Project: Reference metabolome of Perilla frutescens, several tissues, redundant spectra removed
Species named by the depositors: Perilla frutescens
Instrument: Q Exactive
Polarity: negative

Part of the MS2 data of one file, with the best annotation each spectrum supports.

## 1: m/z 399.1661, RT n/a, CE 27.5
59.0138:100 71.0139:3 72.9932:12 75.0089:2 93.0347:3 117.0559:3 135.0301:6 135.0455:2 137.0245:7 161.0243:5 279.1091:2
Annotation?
Best ion formula, uncertain: C19H27O9-.
Assigned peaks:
59.0138 C2H3O2-
72.9932 C2HO3-
135.0301 C4H7O5-
137.0245 C7H5O3-
161.0243 C9H5O3-

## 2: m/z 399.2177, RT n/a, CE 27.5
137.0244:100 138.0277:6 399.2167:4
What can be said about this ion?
Ion C24H31O5-, likely [M-H]- of C24H32O5; structure open.
Assigned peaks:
137.0244 C7H5O3-
399.2167 C24H31O5- precursor
Possible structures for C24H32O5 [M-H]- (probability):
CC(=O)OC1C=C(C)C(OC(=O)c2ccc(O)cc2)CC=C(C)CCCC1(C)C (30%)
CC(=O)OC1CC=C(C)CCCC(C)(C)C(OC(=O)c2ccc(O)cc2)C=C1C (15%)
other (55%)

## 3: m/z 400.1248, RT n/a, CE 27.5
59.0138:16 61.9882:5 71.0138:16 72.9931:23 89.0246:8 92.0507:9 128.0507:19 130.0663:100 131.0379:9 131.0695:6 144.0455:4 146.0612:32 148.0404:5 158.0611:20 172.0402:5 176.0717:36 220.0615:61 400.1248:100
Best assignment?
Ion C17H22NO10-, likely [M-H]- of C17H23NO10; structure open.
Assigned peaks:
59.0138 C2H3O2-
71.0138 C3H3O2-
72.9931 C2HO3-
89.0246 C3H5O3-
92.0507 C6H6N-
128.0507 C9H6N-
130.0663 C9H8N-
144.0455 C9H6NO-
146.0612 C9H8NO-
148.0404 C8H6NO2-
158.0611 C10H8NO-
172.0402 C10H6NO2-
176.0717 C10H10NO2-
220.0615 C11H10NO4-
400.1248 C17H22NO10- precursor

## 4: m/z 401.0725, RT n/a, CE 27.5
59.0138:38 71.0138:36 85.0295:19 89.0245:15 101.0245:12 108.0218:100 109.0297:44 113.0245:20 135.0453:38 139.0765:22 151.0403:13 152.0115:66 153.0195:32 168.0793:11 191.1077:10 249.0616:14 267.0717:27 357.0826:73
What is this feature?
Ion C16H17O12-, likely [M-H]- of C16H18O12; structure open.
Assigned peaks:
59.0138 C2H3O2-
71.0138 C3H3O2-
85.0295 C4H5O2-
89.0245 C3H5O3-
101.0245 C4H5O3-
108.0218 C6H4O2-•
109.0297 C6H5O2-
113.0245 C5H5O3-
135.0453 C8H7O2-
139.0765 C8H11O2-
151.0403 C8H7O3-
152.0115 C7H4O4-•
153.0195 C7H5O4-
168.0793 C9H12O3-•
191.1077 C12H15O2-
249.0616 C9H13O8-
357.0826 C15H17O10-
Possible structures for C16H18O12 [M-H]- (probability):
O=C(O)CC(=O)OCC1OC(Oc2ccc(O)c(C(=O)O)c2)C(O)C(O)C1O (in silico) (11%)
O=C(O)CC(=O)OCC1OC(Oc2ccc(O)cc2C(=O)O)C(O)C(O)C1O (in silico) (3%)
other (86%)

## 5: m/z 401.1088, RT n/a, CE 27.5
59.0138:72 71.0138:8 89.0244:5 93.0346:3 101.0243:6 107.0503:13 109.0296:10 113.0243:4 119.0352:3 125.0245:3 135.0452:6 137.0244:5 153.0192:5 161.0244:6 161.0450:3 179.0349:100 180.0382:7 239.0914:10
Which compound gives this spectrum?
Ion C17H21O11-, likely [M-H]- of C17H22O11; structure open.
Assigned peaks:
59.0138 C2H3O2-
71.0138 C3H3O2-
89.0244 C3H5O3-
101.0243 C4H5O3-
107.0503 C7H7O-
109.0296 C6H5O2-
113.0243 C5H5O3-
135.0452 C8H7O2-
137.0244 C7H5O3-
153.0192 C7H5O4-
161.0244 C9H5O3-
179.0349 C9H7O4-

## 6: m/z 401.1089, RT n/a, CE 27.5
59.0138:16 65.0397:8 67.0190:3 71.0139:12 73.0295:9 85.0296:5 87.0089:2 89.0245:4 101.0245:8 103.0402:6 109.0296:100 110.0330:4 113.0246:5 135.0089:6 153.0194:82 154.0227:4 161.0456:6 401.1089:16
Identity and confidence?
Ion C17H21O11-, likely [M-H]- of C17H22O11; structure open.
Assigned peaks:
59.0138 C2H3O2-
65.0397 C5H5-
71.0139 C3H3O2-
73.0295 C3H5O2-
85.0296 C4H5O2-
89.0245 C3H5O3-
101.0245 C4H5O3-
103.0402 C4H7O3-
109.0296 C6H5O2-
113.0246 C5H5O3-
153.0194 C7H5O4-
161.0456 C6H9O5-
401.1089 C17H21O11- precursor

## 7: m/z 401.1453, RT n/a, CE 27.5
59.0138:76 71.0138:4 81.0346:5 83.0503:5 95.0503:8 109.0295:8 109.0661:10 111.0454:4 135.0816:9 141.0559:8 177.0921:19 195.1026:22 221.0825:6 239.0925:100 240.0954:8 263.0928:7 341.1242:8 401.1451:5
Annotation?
Ion C18H25O10-, likely [M-H]- of C18H26O10; structure open.
Assigned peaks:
59.0138 C2H3O2-
71.0138 C3H3O2-
81.0346 C5H5O-
83.0503 C5H7O-
95.0503 C6H7O-
109.0295 C6H5O2-
109.0661 C7H9O-
111.0454 C6H7O2-
135.0816 C9H11O-
141.0559 C7H9O3-
177.0921 C11H13O2-
195.1026 C11H15O3-
221.0825 C12H13O4-
239.0925 C12H15O5-
263.0928 C14H15O5-
341.1242 C16H21O8-
401.1451 C18H25O10- precursor

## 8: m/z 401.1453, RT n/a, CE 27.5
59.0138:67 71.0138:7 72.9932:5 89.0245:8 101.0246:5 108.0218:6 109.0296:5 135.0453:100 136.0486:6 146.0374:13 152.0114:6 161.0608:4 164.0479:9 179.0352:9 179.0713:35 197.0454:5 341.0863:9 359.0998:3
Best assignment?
Ion C18H25O10-, likely [M-H]- of C18H26O10; structure open.
Assigned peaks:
59.0138 C2H3O2-
71.0138 C3H3O2-
72.9932 C2HO3-
89.0245 C3H5O3-
101.0246 C4H5O3-
109.0296 C6H5O2-
135.0453 C8H7O2-
146.0374 C9H6O2-•
179.0352 C9H7O4-
179.0713 C10H11O3-
197.0454 C9H9O5-

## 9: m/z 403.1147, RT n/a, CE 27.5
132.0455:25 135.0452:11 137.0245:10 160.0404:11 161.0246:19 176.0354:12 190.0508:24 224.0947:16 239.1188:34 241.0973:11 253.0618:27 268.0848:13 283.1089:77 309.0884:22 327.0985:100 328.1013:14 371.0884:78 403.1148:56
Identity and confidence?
Ion C19H19N2O8-, likely [M-H]- of C19H20N2O8; structure open.
Assigned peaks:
132.0455 C8H6NO-
135.0452 C8H7O2-
137.0245 C7H5O3-
160.0404 C9H6NO2-
161.0246 C9H5O3-
176.0354 C9H6NO3-
190.0508 C10H8NO3-
239.1188 C15H15N2O-
253.0618 C14H9N2O3-
283.1089 C16H15N2O3-
309.0884 C17H13N2O4-
327.0985 C17H15N2O5-
371.0884 C18H15N2O7-
403.1148 C19H19N2O8- precursor

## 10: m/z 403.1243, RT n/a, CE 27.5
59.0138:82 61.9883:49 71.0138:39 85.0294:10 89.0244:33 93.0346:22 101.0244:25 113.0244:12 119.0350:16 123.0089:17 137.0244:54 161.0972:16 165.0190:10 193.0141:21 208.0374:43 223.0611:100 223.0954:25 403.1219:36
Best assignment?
Ion formula C17H23O11-; adduct and structure open.
Assigned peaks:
59.0138 C2H3O2-
71.0138 C3H3O2-
85.0294 C4H5O2-
89.0244 C3H5O3-
93.0346 C6H5O-
101.0244 C4H5O3-
113.0244 C5H5O3-
119.0350 C4H7O4-
137.0244 C7H5O3-
161.0972 C11H13O-
165.0190 C8H5O4-
193.0141 C9H5O5-
208.0374 C10H8O5-•
223.0611 C11H11O5-
403.1219 C17H23O11- precursor

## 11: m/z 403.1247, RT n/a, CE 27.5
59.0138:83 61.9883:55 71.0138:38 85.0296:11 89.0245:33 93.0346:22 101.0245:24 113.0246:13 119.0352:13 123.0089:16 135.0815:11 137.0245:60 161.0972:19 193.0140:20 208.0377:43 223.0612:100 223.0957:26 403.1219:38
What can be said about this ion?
Ion formula C17H23O11-; adduct and structure open.
Assigned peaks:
59.0138 C2H3O2-
71.0138 C3H3O2-
85.0296 C4H5O2-
89.0245 C3H5O3-
93.0346 C6H5O-
101.0245 C4H5O3-
113.0246 C5H5O3-
119.0352 C4H7O4-
135.0815 C9H11O-
137.0245 C7H5O3-
161.0972 C11H13O-
193.0140 C9H5O5-
208.0377 C10H8O5-•
223.0612 C11H11O5-
403.1219 C17H23O11- precursor

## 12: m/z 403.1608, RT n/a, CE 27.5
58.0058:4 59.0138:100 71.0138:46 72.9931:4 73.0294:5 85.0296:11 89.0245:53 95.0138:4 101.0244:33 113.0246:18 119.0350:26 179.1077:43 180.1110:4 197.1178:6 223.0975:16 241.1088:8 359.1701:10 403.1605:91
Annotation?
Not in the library, but it fragments like a known compound (CC(CCC1C(C(=O)O)=CC(=O)CC1(C)C)OC1OC(CO)C(O)C(O)C1O) offset by +1.9793 = +O -CH2. Likely C18H28O10, observed as [M-H]-. The formula is firmer than the structure.
Assigned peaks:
59.0138 C2H3O2-
71.0138 C3H3O2-
72.9931 C2HO3-
73.0294 C3H5O2-
85.0296 C4H5O2-
89.0245 C3H5O3-
95.0138 C5H3O2-
101.0244 C4H5O3-
113.0246 C5H5O3-
119.0350 C4H7O4-
179.1077 C11H15O2-
197.1178 C11H17O3-
223.0975 C12H15O4-
403.1605 C18H27O10- precursor

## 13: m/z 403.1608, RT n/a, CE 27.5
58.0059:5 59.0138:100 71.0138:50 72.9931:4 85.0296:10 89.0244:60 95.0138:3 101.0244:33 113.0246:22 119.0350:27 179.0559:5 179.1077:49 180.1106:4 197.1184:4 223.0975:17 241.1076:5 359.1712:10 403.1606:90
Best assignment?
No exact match. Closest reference: 12:4+3O fatty acyl hexoside, O=C(O)CC1CCC(=O)C1CC=CCCOC1OC(CO)C(O)C(O)C1O ([M-H]- 387.1661), shifted by +15.9949 (+O). Ion C18H27O10-, neutral C18H28O10. Most simply an extra oxygen (hydroxylated or oxidized form), position undetermined. The formula is firmer than the structure.
Assigned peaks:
59.0138 C2H3O2-
71.0138 C3H3O2-
85.0296 C4H5O2-
89.0244 C3H5O3-
95.0138 C5H3O2-
101.0244 C4H5O3-
113.0246 C5H5O3-
119.0350 C4H7O4-
179.1077 C11H15O2-
223.0975 C12H15O4-
403.1606 C18H27O10- precursor

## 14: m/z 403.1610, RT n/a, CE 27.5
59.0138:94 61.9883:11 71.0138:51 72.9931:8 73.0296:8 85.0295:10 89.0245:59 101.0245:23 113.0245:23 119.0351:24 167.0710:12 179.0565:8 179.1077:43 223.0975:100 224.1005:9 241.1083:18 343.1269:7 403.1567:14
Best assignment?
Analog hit: Hydroxytyrosol 1-O-glucoside | OCC1OC(OCCc2ccc(O)c(O)c2)C(O)C(O)C1O | [M-H]- | delta +88.0524 | +C4H8O2. Likely C18H28O10, observed as [M-H]-. The link is tentative.
Assigned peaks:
59.0138 C2H3O2-
71.0138 C3H3O2-
72.9931 C2HO3-
73.0296 C3H5O2-
85.0295 C4H5O2-
89.0245 C3H5O3-
101.0245 C4H5O3-
113.0245 C5H5O3-
119.0351 C4H7O4-
179.0565 C6H11O6-
223.0975 C12H15O4-
241.1083 C12H17O5-

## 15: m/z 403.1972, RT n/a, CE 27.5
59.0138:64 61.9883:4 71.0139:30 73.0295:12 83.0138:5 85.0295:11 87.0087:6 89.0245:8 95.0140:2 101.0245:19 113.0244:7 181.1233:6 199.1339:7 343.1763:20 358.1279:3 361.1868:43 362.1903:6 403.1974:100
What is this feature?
Ion formula C19H31O9-; adduct and structure open.
Assigned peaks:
59.0138 C2H3O2-
71.0139 C3H3O2-
73.0295 C3H5O2-
83.0138 C4H3O2-
85.0295 C4H5O2-
87.0087 C3H3O3-
89.0245 C3H5O3-
101.0245 C4H5O3-
113.0244 C5H5O3-
181.1233 C11H17O2-
199.1339 C11H19O3-
343.1763 C17H27O7-
361.1868 C17H29O8-
403.1974 C19H31O9- precursor

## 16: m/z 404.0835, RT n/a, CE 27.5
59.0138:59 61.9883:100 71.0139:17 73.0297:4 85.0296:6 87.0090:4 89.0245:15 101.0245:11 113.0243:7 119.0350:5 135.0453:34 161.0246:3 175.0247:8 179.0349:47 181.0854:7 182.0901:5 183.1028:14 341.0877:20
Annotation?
Formula only (level 4): ion C15H18NO12-; adduct uncertain.
Assigned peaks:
59.0138 C2H3O2-
71.0139 C3H3O2-
73.0297 C3H5O2-
85.0296 C4H5O2-
87.0090 C3H3O3-
89.0245 C3H5O3-
101.0245 C4H5O3-
113.0243 C5H5O3-
119.0350 C4H7O4-
135.0453 C8H7O2-
175.0247 C6H7O6-
179.0349 C9H7O4-
183.1028 C10H15O3-

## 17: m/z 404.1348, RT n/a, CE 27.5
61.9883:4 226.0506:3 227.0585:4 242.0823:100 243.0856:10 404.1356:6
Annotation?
Ion C20H22NO8-, likely [M-H]- of C20H23NO8; structure open.
Assigned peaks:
242.0823 C14H12NO3-
404.1356 C20H22NO8- precursor

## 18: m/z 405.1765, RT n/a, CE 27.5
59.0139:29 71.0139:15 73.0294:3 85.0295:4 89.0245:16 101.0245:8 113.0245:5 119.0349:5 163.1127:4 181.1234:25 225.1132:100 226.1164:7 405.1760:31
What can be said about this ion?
Ion formula C18H29O10-; adduct and structure open.
Assigned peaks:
59.0139 C2H3O2-
71.0139 C3H3O2-
89.0245 C3H5O3-
101.0245 C4H5O3-
113.0245 C5H5O3-
119.0349 C4H7O4-
181.1234 C11H17O2-
225.1132 C12H17O4-
405.1760 C18H29O10- precursor

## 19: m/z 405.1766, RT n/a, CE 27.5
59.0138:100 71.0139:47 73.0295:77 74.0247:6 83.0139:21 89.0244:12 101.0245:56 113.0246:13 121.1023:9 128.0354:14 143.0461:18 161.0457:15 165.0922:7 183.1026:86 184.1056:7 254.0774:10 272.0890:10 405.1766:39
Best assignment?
Ion C18H29O10-, likely [M-H]- of C18H30O10; structure open.
Assigned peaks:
59.0138 C2H3O2-
71.0139 C3H3O2-
73.0295 C3H5O2-
83.0139 C4H3O2-
89.0244 C3H5O3-
101.0245 C4H5O3-
113.0246 C5H5O3-
121.1023 C9H13-
161.0457 C6H9O5-
165.0922 C10H13O2-
183.1026 C10H15O3-
405.1766 C18H29O10- precursor

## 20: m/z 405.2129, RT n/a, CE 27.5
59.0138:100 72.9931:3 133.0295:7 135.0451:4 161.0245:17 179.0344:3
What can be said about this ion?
The ion is best explained as C19H33O9-.
Assigned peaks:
59.0138 C2H3O2-
133.0295 C8H5O2-
161.0245 C9H5O3-

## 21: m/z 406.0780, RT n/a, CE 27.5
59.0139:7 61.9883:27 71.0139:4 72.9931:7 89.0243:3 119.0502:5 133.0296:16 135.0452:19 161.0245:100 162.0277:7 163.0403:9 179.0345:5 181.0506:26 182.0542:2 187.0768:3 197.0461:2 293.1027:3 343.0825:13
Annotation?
The ion is best explained as C18H16NO10-.
Assigned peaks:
59.0139 C2H3O2-
72.9931 C2HO3-
119.0502 C8H7O-
133.0296 C8H5O2-
135.0452 C8H7O2-
161.0245 C9H5O3-
163.0403 C9H7O3-
179.0345 C9H7O4-
181.0506 C9H9O4-

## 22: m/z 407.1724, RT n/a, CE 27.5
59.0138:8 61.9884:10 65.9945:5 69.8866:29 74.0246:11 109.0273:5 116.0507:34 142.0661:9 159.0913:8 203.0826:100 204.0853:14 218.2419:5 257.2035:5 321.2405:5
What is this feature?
Ion formula C22H23N4O4-; adduct and structure open.
Assigned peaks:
59.0138 C2H3O2-
74.0246 C2H4NO2-
116.0507 C8H6N-
142.0661 C10H8N-
203.0826 C11H11N2O2-

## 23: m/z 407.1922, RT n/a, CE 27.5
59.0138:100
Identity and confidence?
Ion formula C18H31O10-; adduct and structure open.
Assigned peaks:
59.0138 C2H3O2-

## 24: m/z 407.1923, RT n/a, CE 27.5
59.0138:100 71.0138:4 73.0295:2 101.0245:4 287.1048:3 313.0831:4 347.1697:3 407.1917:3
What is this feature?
Ion formula C18H31O10-; adduct and structure open.
Assigned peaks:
59.0138 C2H3O2-
407.1917 C18H31O10- precursor

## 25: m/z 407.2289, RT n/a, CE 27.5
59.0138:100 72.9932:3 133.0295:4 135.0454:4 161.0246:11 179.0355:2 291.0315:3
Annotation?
Precursor ion composition C19H35O9-; no structure assigned.
Assigned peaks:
59.0138 C2H3O2-
133.0295 C8H5O2-
135.0454 C8H7O2-
161.0246 C9H5O3-

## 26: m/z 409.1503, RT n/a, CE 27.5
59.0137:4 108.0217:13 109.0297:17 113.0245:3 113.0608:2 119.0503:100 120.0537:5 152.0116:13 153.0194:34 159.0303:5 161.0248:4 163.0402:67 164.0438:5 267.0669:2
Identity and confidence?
Ion C20H25O9-, likely [M-H]- of C20H26O9; structure open.
Assigned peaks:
108.0217 C6H4O2-•
109.0297 C6H5O2-
119.0503 C8H7O-
152.0116 C7H4O4-•
153.0194 C7H5O4-
159.0303 C6H7O5-
163.0402 C9H7O3-

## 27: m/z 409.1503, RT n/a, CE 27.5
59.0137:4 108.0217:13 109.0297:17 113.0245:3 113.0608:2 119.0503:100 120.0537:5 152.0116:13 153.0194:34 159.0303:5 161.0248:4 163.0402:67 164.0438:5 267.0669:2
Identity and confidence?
Ion C20H25O9-, likely [M-H]- of C20H26O9; structure open.
Assigned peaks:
108.0217 C6H4O2-•
109.0297 C6H5O2-
119.0503 C8H7O-
152.0116 C7H4O4-•
153.0194 C7H5O4-
159.0303 C6H7O5-
163.0402 C9H7O3-

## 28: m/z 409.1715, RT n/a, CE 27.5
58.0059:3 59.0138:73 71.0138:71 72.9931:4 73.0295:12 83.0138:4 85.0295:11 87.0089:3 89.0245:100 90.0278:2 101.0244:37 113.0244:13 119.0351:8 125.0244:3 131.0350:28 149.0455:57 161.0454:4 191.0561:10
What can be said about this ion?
Ion formula C17H29O11-; adduct and structure open.
Assigned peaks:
59.0138 C2H3O2-
71.0138 C3H3O2-
73.0295 C3H5O2-
85.0295 C4H5O2-
89.0245 C3H5O3-
101.0244 C4H5O3-
113.0244 C5H5O3-
119.0351 C4H7O4-
131.0350 C5H7O4-
149.0455 C5H9O5-
191.0561 C7H11O6-

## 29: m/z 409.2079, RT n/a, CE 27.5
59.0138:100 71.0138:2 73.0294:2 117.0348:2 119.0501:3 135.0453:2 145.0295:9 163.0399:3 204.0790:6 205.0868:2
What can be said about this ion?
Best ion formula, uncertain: C18H33O10-.
Assigned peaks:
59.0138 C2H3O2-
145.0295 C9H5O2-
